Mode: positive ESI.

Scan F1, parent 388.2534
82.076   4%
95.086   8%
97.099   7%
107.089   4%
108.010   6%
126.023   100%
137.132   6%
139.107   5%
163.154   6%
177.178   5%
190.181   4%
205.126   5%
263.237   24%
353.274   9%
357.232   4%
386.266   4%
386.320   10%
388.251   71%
Ion C20H38NO4S+, likely [M+H]+ of C20H37NO4S; structure open. Likely class: Fatty Acyls. (p = 0.92). RT 7.5 min.
Assigned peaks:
95.086 = C7H11+
126.023 = C2H8NO3S+
137.132 = C10H17+
190.181 = C10H24NO2+
205.126 = C10H21O2S+
263.237 = C18H31O+
388.251 = precursor

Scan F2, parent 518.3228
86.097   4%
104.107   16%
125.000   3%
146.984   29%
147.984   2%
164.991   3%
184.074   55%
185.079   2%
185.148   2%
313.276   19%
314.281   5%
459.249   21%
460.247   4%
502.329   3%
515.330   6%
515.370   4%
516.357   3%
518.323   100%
Composition C24H50NNaO7P+; not identified further. Likely class: Glycerophospholipids. (p = 1.00). RT 7.5 min.
Assigned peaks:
86.097 = C5H12N+
104.107 = C5H14NO+
313.276 = C19H37O3+
459.249 = C21H41NaO7P+
460.247 = C20H40NNaO7P+
518.323 = precursor

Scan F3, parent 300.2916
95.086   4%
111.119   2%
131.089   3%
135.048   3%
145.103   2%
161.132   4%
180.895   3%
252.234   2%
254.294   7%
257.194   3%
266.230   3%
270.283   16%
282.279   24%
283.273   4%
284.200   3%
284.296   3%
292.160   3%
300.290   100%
Composition C18H38NO2+; not identified further. (p = 0.93). RT 7.5 min.
Assigned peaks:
95.086 = C7H11+
111.119 = C8H15+
161.132 = C12H17+
252.234 = C16H30NO+
270.283 = C17H36NO+
282.279 = C18H36NO+
300.290 = precursor

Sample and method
Species: Mus musculus
MS platform: maXis
Time: 6 months
Material: feces
Strain: C57Bl/6
Antibiotics: none
Health: CD8KO
Extract: ethanol-water (9:1)
Treatment: normal chow diet
Method: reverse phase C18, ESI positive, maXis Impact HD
Genotype: Cd8a knockout
Dataset: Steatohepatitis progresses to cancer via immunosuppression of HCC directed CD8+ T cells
